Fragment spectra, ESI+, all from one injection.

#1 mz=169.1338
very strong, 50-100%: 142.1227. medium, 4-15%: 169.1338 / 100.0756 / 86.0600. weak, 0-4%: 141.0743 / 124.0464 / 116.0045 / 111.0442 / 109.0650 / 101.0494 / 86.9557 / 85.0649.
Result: Likely formula C9H16N2O ([M+H]+, ion C9H17N2O+). (p = 0.94). tR 137 s.
Chance of each structure for C9H16N2O [M+H]+: 4-butylmorpholine-3-carbonitrile, CCCCN1CCOCC1C#N, p=30%; not listed, p=70%
Assigned peaks: 86.0600 = C4H8NO+ (loss of C5H9N); 100.0756 = C5H10NO+ (loss of C4H7N); 142.1227 = C8H16NO+ (loss of HCN); 169.1338 = C9H17N2O+ (precursor)

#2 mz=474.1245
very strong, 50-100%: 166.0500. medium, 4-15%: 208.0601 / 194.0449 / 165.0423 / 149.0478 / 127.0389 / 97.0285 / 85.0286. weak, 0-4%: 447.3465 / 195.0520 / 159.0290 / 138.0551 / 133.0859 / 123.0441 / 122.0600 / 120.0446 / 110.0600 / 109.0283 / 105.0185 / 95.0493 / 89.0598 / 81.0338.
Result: Ion formula C19H24NO13+; adduct and structure open. (p = 0.99). tR 159 s.
Assigned peaks: 85.0286 = C4H5O2+; 97.0285 = C5H5O2+; 127.0389 = C6H7O3+; 166.0500 = C8H8NO3+; 194.0449 = C9H8NO4+; 208.0601 = C10H10NO4+

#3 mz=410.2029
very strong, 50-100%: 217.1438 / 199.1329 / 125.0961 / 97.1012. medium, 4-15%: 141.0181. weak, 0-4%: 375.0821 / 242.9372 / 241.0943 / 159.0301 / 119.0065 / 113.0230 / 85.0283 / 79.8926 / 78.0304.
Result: Likely formula C17H28O10 ([M+NH4]+, ion C17H32NO10+). (p = 0.99). tR 175 s.
Assigned peaks: 97.1012 = C7H13+; 125.0961 = C8H13O+; 141.0181 = C6H5O4+; 199.1329 = C11H19O3+; 217.1438 = C11H21O4+

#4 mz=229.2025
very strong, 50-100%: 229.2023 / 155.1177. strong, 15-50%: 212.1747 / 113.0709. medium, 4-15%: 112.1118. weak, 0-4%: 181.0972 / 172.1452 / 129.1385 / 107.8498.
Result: Ion formula C11H25N4O+; adduct and structure open. (p = 0.99). tR 130 s.
Assigned peaks: 112.1118 = C7H14N+; 113.0709 = C5H9N2O+; 155.1177 = C8H15N2O+ (loss of C3H10N2); 212.1747 = C11H22N3O+ (loss of NH3); 229.2023 = C11H25N4O+ (precursor)

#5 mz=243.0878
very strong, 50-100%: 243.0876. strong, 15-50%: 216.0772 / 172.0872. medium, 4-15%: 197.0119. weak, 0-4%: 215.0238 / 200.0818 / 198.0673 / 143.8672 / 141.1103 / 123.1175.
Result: lumichrome, Cc1cc2nc3[nH]c(=O)[nH]c(=O)c3nc2cc1C; C12H10N4O2, [M+H]+. No standard was run. Class: Pteridines and derivatives. (p = 0.92). tR 162 s.
Chance of each structure for C12H10N4O2 [M+H]+: lumichrome, Cc1cc2nc3[nH]c(=O)[nH]c(=O)c3nc2cc1C, p=92%; not listed, p=8%
Assigned peaks: 172.0872 = C10H10N3+ (loss of C2HNO2); 198.0673 = C11H8N3O+ (loss of CH3NO); 200.0818 = C11H10N3O+ (loss of HNCO); 216.0772 = C11H10N3O2+ (loss of HCN); 243.0876 = C12H11N4O2+ (precursor)

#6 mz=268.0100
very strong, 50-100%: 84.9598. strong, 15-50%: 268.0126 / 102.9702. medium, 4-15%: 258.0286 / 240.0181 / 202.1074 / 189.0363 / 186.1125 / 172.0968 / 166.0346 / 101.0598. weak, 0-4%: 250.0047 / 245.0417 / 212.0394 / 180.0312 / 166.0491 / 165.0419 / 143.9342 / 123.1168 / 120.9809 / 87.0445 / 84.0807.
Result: No confident match or formula. tR 152 s.

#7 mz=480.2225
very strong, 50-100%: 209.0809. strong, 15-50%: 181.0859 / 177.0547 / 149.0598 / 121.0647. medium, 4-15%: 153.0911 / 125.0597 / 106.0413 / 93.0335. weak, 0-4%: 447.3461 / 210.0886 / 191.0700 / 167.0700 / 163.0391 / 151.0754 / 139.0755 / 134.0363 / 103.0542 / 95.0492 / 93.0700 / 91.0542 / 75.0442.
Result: Likely formula C24H30O9 ([M+NH4]+, ion C24H34NO9+). (p = 0.97). tR 141 s.
Assigned peaks: 93.0335 = C6H5O+; 121.0647 = C8H9O+; 125.0597 = C7H9O2+; 149.0598 = C9H9O2+; 153.0911 = C9H13O2+; 177.0547 = C10H9O3+; 181.0859 = C10H13O3+; 209.0809 = C11H13O4+

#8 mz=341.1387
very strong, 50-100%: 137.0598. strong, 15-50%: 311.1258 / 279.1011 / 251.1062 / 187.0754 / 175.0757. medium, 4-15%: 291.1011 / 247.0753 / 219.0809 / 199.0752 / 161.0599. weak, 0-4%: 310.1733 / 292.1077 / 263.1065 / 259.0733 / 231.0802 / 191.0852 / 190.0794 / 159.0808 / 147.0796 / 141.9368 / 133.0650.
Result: Ion formula C20H21O5+; adduct and structure open. (p = 1.00). tR 158 s.
Assigned peaks: 137.0598 = C8H9O2+; 161.0599 = C10H9O2+; 175.0757 = C11H11O2+; 187.0754 = C12H11O2+; 199.0752 = C13H11O2+; 219.0809 = C16H11O+; 247.0753 = C17H11O2+ (loss of C3H10O3); 251.1062 = C17H15O2+ (loss of C3H6O3); 279.1011 = C18H15O3+ (loss of C2H6O2); 291.1011 = C19H15O3+ (loss of CH6O2)

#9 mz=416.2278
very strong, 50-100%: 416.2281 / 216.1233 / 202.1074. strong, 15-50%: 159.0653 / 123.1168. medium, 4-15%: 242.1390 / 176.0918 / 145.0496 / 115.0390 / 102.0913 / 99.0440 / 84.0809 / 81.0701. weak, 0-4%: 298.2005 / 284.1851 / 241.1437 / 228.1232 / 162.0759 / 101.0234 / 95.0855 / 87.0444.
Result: Likely formula C20H33NO8 ([M+H]+, ion C20H34NO8+). (p = 0.95). tR 129 s.
Assigned peaks: 81.0701 = C6H9+; 84.0809 = C5H10N+; 99.0440 = C5H7O2+; 102.0913 = C5H12NO+; 115.0390 = C5H7O3+; 123.1168 = C9H15+; 145.0496 = C6H9O4+; 159.0653 = C7H11O4+; 176.0918 = C7H14NO4+; 202.1074 = C9H16NO4+; 216.1233 = C10H18NO4+; 242.1390 = C12H20NO4+; 416.2281 = C20H34NO8+ (precursor)

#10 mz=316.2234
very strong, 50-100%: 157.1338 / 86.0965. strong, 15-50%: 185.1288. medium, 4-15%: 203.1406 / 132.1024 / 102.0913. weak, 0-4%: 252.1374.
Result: Likely formula C15H29N3O4 ([M+H]+, ion C15H30N3O4+). (p = 1.00). tR 136 s.
Chance of each structure for C15H29N3O4 [M+H]+: Leu-Ala-Leu, CC(C)CC(N)C(=O)NC(C)C(=O)NC(CC(C)C)C(=O)O, p=13%; not listed, p=87%
Assigned peaks: 86.0965 = C5H12N+; 102.0913 = C5H12NO+; 132.1024 = C6H14NO2+; 157.1338 = C8H17N2O+; 185.1288 = C9H17N2O2+

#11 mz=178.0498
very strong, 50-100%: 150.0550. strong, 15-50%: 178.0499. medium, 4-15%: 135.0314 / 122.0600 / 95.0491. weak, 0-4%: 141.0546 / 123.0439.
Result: Ion formula C9H8NO3+; adduct and structure open. (p = 1.00). tR 124 s.
Assigned peaks: 95.0491 = C6H7O+ (loss of C3HNO2); 122.0600 = C7H8NO+ (loss of C2O2); 150.0550 = C8H8NO2+ (loss of CO); 178.0499 = C9H8NO3+ (precursor)

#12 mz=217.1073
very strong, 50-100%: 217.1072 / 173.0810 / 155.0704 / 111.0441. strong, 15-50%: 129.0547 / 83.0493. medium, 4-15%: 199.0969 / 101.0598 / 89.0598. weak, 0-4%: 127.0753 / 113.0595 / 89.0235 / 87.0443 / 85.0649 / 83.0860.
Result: Ion formula C10H17O5+; adduct and structure open. (p = 0.99). tR 139 s.
Assigned peaks: 83.0493 = C5H7O+; 89.0598 = C4H9O2+; 101.0598 = C5H9O2+; 111.0441 = C6H7O2+; 129.0547 = C6H9O3+ (loss of C4H8O2); 155.0704 = C8H11O3+ (loss of C2H6O2); 173.0810 = C8H13O4+ (loss of C2H4O); 199.0969 = C10H15O4+ (loss of H2O); 217.1072 = C10H17O5+ (precursor)

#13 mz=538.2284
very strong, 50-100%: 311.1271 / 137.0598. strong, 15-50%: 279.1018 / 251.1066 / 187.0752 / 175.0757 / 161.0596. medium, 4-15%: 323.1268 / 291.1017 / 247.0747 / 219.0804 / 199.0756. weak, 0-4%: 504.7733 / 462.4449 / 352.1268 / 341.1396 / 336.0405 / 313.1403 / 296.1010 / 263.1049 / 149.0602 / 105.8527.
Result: [M+NH4]+ of C26H32O11. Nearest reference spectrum Dehydrodiconiferyl alcohol 4-O-beta-D-glucopyranoside, COc1cc(C2Oc3c(OC)cc(C=CCO)cc3C2CO)ccc1OC1OC(CO)C(O)C(O)C1O; the fit is partial, so an isomer is as likely. Class: Phenylpropanoids and polyketides > 2-arylbenzofuran flavonoids. tR 158 s.
Assigned peaks: 137.0598 = C8H9O2+; 149.0602 = C9H9O2+; 161.0596 = C10H9O2+; 175.0757 = C11H11O2+; 187.0752 = C12H11O2+; 199.0756 = C13H11O2+; 219.0804 = C16H11O+; 247.0747 = C17H11O2+; 251.1066 = C17H15O2+; 279.1018 = C18H15O3+; 291.1017 = C19H15O3+; 311.1271 = C19H19O4+; 341.1396 = C20H21O5+

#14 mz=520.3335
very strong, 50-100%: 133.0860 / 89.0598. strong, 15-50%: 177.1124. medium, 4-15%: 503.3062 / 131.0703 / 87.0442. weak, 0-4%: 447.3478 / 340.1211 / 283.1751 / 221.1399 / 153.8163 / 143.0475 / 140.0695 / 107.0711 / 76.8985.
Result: Neutral formula C22H46O12 ([M+NH4]+); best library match undecaethylene glycol, SMILES OCCOCCOCCOCCOCCOCCOCCOCCOCCOCCOCCO. Isomers are not excluded. tR 138 s.
Assigned peaks: 87.0442 = C4H7O2+; 89.0598 = C4H9O2+ (piece *CCOCCO); 131.0703 = C6H11O3+; 133.0860 = C6H13O3+ (piece *CCOCCOCCO); 177.1124 = C8H17O4+ (piece *CCOCCOCCOCCO); 503.3062 = C22H47O12+ (loss of NH3)

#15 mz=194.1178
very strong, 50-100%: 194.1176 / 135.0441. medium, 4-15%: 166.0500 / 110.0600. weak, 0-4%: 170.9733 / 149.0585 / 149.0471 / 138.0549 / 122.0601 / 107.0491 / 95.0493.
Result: Ion formula C11H16NO2+; adduct and structure open. (p = 1.00). tR 155 s.
Chance of each structure for C11H16NO2 [M]+: (4-carboxyphenyl)methyl-trimethylazanium, C[N+](C)(C)Cc1ccc(C(=O)O)cc1, p=30%; not listed, p=70%
Assigned peaks: 95.0493 = C6H7O+ (loss of C5H9NO); 107.0491 = C7H7O+ (loss of C4H9NO); 110.0600 = C6H8NO+ (loss of C5H8O); 135.0441 = C8H7O2+ (loss of C3H9N); 194.1176 = C11H16NO2+ (precursor)

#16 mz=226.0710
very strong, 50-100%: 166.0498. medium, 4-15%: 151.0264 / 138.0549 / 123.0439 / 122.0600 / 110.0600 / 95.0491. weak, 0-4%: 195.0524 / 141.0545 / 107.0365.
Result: Ion formula C10H12NO5+; adduct and structure open. (p = 1.00). tR 140 s.
Assigned peaks: 95.0491 = C6H7O+; 110.0600 = C6H8NO+; 122.0600 = C7H8NO+; 123.0439 = C7H7O2+; 138.0549 = C7H8NO2+ (loss of C3H4O3); 166.0498 = C8H8NO3+ (loss of C2H4O2)

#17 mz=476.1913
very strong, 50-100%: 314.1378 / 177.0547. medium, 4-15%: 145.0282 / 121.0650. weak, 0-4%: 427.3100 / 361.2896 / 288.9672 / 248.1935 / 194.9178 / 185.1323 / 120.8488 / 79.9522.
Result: Likely formula C24H29NO9 ([M+H]+, ion C24H30NO9+). Class: Organooxygen compounds. (p = 1.00). tR 152 s.
Chance of each structure for C24H29NO9 [M+H]+: COc1cc(C=CC(=O)NCCc2ccc(O)cc2)ccc1OC1OC(CO)C(O)C(O)C1O, p=47%; N-feruloyl tyramine-4-O-glucoside, COc1cc(C=CC(=O)NCCc2ccc(OC3OC(CO)C(O)C(O)C3O)cc2)ccc1O, p=30%; not listed, p=23%
Assigned peaks: 121.0650 = C8H9O+; 145.0282 = C9H5O2+; 177.0547 = C10H9O3+; 314.1378 = C18H20NO4+

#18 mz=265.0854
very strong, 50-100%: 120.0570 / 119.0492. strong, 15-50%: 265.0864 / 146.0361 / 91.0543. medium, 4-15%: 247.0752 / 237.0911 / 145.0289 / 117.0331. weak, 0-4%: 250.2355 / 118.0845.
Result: Ion formula C17H13O3+; adduct and structure open. (p = 0.98). tR 129 s.
Assigned peaks: 91.0543 = C7H7+; 117.0331 = C8H5O+; 119.0492 = C8H7O+; 120.0570 = C8H8O+•; 145.0289 = C9H5O2+; 146.0361 = C9H6O2+•; 237.0911 = C16H13O2+ (loss of CO); 247.0752 = C17H11O2+ (loss of H2O); 265.0864 = C17H13O3+ (precursor)

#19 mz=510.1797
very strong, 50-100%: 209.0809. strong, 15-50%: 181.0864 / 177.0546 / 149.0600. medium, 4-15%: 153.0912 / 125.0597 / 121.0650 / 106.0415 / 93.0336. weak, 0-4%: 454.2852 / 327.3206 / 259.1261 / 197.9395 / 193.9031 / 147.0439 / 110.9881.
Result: Not annotated. tR 144 s.

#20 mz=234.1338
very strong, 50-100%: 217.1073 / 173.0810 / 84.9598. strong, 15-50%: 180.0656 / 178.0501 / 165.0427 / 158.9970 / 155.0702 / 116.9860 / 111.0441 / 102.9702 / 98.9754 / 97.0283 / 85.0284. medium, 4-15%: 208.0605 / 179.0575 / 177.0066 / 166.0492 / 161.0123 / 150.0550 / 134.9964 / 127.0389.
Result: Likely formula C10H16O5 ([M+NH4]+, ion C10H20NO5+). (p = 0.92). tR 140 s.
Assigned peaks: 85.0284 = C4H5O2+; 97.0283 = C5H5O2+; 111.0441 = C6H7O2+; 127.0389 = C6H7O3+; 150.0550 = C8H8NO2+ (loss of C2H12O3); 155.0702 = C8H11O3+ (loss of C2H9NO2); 173.0810 = C8H13O4+ (loss of C2H7NO); 217.1073 = C10H17O5+ (loss of NH3)

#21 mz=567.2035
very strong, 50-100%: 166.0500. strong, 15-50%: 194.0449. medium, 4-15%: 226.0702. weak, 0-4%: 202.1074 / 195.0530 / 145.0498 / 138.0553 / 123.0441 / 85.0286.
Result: Likely formula C22H31NO15 ([M+NH4]+, ion C22H35N2O15+). (p = 0.99). tR 127 s.
Chance of each structure for C22H31NO15 [M+NH4]+: COc1ccc2c(c1)OC(OC1OC(CO)C(O)C(OC3OC(CO)C(O)C(O)C3O)C1O)C(=O)N2OC (in silico), p=7%; COc1ccc2c(c1)OC(OC1OC(COC3OC(CO)C(O)C(O)C3O)C(O)C(O)C1O)C(=O)N2OC (in silico), p=5%; COc1ccc2c(c1)OC(OC1OC(CO)C(OC3OC(CO)C(O)C(O)C3O)C(O)C1O)C(=O)N2OC (in silico), p=4%; not listed, p=84%
Assigned peaks: 166.0500 = C8H8NO3+; 194.0449 = C9H8NO4+; 226.0702 = C10H12NO5+

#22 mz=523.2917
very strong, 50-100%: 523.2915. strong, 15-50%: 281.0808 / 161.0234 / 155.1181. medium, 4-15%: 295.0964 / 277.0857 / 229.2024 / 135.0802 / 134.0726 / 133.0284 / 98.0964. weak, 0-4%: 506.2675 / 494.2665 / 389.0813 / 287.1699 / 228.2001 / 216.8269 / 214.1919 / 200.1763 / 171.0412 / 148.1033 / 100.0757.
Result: Likely formula C29H38N4O5 ([M+H]+, ion C29H39N4O5+). (p = 0.94). tR 134 s.
Chance of each structure for C29H38N4O5 [M+H]+: Ephedradine B, COc1cc(C2Oc3ccc4cc3C2C(=O)N2CCCCNCCCNC4CC(O)=NCCC2)ccc1O, p=11%; COc1cc2cc3c1OC(c1ccc(O)cc1)C3C(=O)N1CCCCNCCCNC2CC(=O)NCCC1, p=6%; COc1ccc(C2Oc3c(O)cc4cc3C2C(=O)N2CCCCNCCCNC4CC(=O)NCCC2)cc1 (in silico), p=5%; not listed, p=78%
Assigned peaks: 98.0964 = C6H12N+; 100.0757 = C5H10NO+; 133.0284 = C8H5O2+; 134.0726 = C9H10O+•; 135.0802 = C9H11O+; 155.1181 = C8H15N2O+; 161.0234 = C9H5O3+; 200.1763 = C10H22N3O+; 214.1919 = C11H24N3O+; 229.2024 = C11H25N4O+; 277.0857 = C18H13O3+; 287.1699 = C12H23N4O4+; 295.0964 = C18H15O4+; 494.2665 = C28H36N3O5+ (loss of CH3N); 506.2675 = C29H36N3O5+ (loss of NH3); 523.2915 = C29H39N4O5+ (precursor)

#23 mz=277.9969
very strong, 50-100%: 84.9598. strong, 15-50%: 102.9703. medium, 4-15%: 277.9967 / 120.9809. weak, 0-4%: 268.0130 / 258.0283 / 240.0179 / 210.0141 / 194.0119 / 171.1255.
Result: Not annotated. tR 127 s.

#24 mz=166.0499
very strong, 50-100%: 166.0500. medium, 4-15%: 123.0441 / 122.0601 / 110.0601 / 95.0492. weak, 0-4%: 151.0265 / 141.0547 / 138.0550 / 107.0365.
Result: C8H7NO3, [M+H]+: Coixol or an isomer (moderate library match). COc1ccc2[nH]c(=O)oc2c1. Class: Organoheterocyclic compounds > Benzoxazoles. May be an in-source fragment of scan 21. tR 127 s.
Assigned peaks: 95.0492 = C6H7O+ (loss of C2HNO2); 110.0601 = C6H8NO+ (loss of C2O2); 122.0601 = C7H8NO+ (loss of CO2); 123.0441 = C7H7O2+ (loss of HNCO); 138.0550 = C7H8NO2+ (loss of CO); 151.0265 = C7H5NO3+•; 166.0500 = C8H8NO3+ (precursor)

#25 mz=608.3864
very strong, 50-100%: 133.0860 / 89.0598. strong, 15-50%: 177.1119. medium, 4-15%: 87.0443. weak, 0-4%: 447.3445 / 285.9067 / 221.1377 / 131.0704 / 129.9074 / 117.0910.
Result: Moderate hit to HO-PEG13-OH, OCCOCCOCCOCCOCCOCCOCCOCCOCCOCCOCCOCCOCCO; C26H54O14 as [M+NH4]+. The formula is firmer than the structure. tR 147 s.
Assigned peaks: 87.0443 = C4H7O2+; 89.0598 = C4H9O2+; 117.0910 = C6H13O2+; 133.0860 = C6H13O3+; 177.1119 = C8H17O4+; 221.1377 = C10H21O5+

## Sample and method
Species: Zea mays
Mass spectrometer: Q-Exactive
Preparation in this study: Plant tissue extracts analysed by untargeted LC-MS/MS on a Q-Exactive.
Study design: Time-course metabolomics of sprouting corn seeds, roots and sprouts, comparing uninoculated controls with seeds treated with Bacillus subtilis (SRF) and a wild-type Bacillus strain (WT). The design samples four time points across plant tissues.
Material: root
Time: time point T3
Treatment: uninoculated control
Project: Corn Time Laps II
Repository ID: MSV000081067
